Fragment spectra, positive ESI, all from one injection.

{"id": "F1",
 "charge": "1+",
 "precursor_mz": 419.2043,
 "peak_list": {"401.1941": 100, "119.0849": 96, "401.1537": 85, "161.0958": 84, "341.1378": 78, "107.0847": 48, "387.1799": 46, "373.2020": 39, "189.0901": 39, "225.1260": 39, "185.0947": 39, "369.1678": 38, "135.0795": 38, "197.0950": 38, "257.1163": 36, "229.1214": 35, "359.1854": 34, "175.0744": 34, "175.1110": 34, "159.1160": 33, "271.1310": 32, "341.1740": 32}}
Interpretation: Composition C23H31O7+; not identified further. Eluted at 7.2 min.
Fragment ions: 107.0847 = C8H11+ | 119.0849 = C9H11+ | 135.0795 = C9H11O+ | 159.1160 = C12H15+ | 161.0958 = C11H13O+ | 175.0744 = C11H11O2+ | 175.1110 = C12H15O+ | 185.0947 = C13H13O+ | 189.0901 = C12H13O2+ | 197.0950 = C14H13O+ | 225.1260 = C16H17O+ | 229.1214 = C15H17O2+ | 257.1163 = C16H17O3+ | 271.1310 = C17H19O3+ | 341.1378 = C20H21O5+ (loss of C3H10O2) | 341.1740 = C21H25O4+ (loss of C2H6O3) | 369.1678 = C22H25O5+ (loss of CH6O2) | 387.1799 = C22H27O6+ (loss of CH4O) | 401.1941 = C23H29O6+ (loss of H2O)

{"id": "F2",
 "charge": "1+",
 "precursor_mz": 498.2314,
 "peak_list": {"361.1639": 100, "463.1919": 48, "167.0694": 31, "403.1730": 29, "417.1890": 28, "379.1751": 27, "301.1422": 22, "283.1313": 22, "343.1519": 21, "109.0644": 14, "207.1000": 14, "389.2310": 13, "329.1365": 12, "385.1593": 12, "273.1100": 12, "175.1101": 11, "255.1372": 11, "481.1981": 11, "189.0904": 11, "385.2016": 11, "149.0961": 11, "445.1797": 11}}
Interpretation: Composition C24H36NO10+; not identified further. Eluted at 7.3 min.
Fragment ions: 109.0644 = C7H9O+ | 149.0961 = C10H13O+ | 167.0694 = C9H11O3+ | 175.1101 = C12H15O+ | 189.0904 = C12H13O2+ | 207.1000 = C12H15O3+ | 255.1372 = C17H19O2+ | 273.1100 = C16H17O4+ | 301.1422 = C18H21O4+ | 361.1639 = C20H25O6+ | 379.1751 = C23H25NO4+• | 389.2310 = C23H33O5+ | 403.1730 = C22H27O7+ (loss of C2H9NO3) | 417.1890 = C23H29O7+ (loss of CH7NO3)

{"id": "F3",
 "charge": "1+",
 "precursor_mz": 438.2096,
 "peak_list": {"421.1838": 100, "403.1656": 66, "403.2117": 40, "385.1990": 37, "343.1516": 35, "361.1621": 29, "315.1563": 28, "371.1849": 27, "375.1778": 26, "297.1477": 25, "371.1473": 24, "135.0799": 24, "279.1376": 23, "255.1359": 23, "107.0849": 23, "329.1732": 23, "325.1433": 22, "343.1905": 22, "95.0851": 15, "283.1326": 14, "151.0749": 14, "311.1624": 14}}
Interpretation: Ion C22H32NO8+, likely [M+NH4]+ of C22H28O8; structure open. Eluted at 7.4 min.
Fragment ions: 95.0851 = C7H11+ | 107.0849 = C8H11+ | 135.0799 = C9H11O+ | 151.0749 = C9H11O2+ | 279.1376 = C19H19O2+ | 297.1477 = C19H21O3+ | 311.1624 = C20H23O3+ | 329.1732 = C20H25O4+ | 343.1516 = C20H23O5+ (loss of C2H9NO3) | 361.1621 = C20H25O6+ (loss of C2H7NO2) | 371.1473 = C21H23O6+ (loss of CH9NO2) | 375.1778 = C21H27O6+ (loss of CH5NO2) | 421.1838 = C22H29O8+ (loss of NH3)

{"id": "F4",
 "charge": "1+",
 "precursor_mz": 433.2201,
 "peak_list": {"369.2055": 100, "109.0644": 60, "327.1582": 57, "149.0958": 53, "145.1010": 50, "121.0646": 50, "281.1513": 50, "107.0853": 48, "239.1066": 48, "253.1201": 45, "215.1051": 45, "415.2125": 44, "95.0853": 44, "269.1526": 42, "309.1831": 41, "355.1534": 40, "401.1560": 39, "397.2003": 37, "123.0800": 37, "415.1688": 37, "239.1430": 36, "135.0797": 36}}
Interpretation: Ion C24H33O7+, likely [M+H]+ of C24H32O7; structure open. Eluted at 7.6 min.
Candidates for C24H32O7 [M+H]+, with the chance of each: Atranone T, CC1=CCC2=C(C(C)C)C(O)C(=O)OC2(C)CCC(C)=C2OC(=O)C3C2C1OC3(C)O, p=0.19 | Atranone F, CC(=O)OC1C(C)=CCC2C(C(C)C)=CC(=O)OC2(C)CCC(C)=C2OC(=O)CC21O, p=0.03 | something else, p=0.78
Fragment ions: 95.0853 = C7H11+ | 107.0853 = C8H11+ | 109.0644 = C7H9O+ | 121.0646 = C8H9O+ | 123.0800 = C8H11O+ | 135.0797 = C9H11O+ | 145.1010 = C11H13+ | 149.0958 = C10H13O+ | 215.1051 = C14H15O2+ | 239.1066 = C16H15O2+ | 239.1430 = C17H19O+ | 269.1526 = C18H21O2+ | 309.1831 = C21H25O2+ | 327.1582 = C20H23O4+ | 355.1534 = C21H23O5+ (loss of C3H10O2) | 369.2055 = C23H29O4+ (loss of CH2O2 + H2O) | 397.2003 = C24H29O5+ (loss of 2 H2O)

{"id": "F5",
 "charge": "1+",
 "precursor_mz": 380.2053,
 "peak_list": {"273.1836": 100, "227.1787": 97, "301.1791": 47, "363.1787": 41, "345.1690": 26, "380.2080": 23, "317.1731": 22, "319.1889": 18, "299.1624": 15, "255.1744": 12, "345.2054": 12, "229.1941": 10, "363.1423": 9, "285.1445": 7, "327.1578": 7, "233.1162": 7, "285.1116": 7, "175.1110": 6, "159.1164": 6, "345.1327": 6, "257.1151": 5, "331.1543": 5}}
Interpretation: Ion C20H30NO6+, likely [M+NH4]+ of C20H26O6; structure open. Eluted at 7.7 min.
Candidates for C20H26O6 [M+NH4]+, with the chance of each: gibberellin A25, C=C1CC23CC1CCC2C1(C(=O)O)CCCC(C)(C(=O)O)C1C3C(=O)O, p=0.24 | something else, p=0.76
Fragment ions: 159.1164 = C12H15+ | 175.1110 = C12H15O+ | 227.1787 = C17H23+ | 229.1941 = C17H25+ | 233.1162 = C14H17O3+ | 273.1836 = C18H25O2+ | 285.1116 = C17H17O4+ (loss of C3H13NO2) | 299.1624 = C19H23O3+ (loss of CH7NO3) | 301.1791 = C19H25O3+ (loss of CH5NO3) | 317.1731 = C19H25O4+ (loss of CH5NO2) | 319.1889 = C19H27O4+ (loss of CH3NO2) | 327.1578 = C20H23O4+ (loss of 2 H2O + NH3) | 345.1690 = C20H25O5+ (loss of H2O + NH3) | 363.1787 = C20H27O6+ (loss of NH3) | 380.2080 = precursor

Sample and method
Source given for the study: environmental samples
Mass spectrometer: Q Exactive
Extract: solid phase extraction (PPL), methanol
Material: soil dissolved organic matter
Setting: Amazon rain-forest soil
Method: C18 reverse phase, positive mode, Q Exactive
Study: Soil DOM
MassIVE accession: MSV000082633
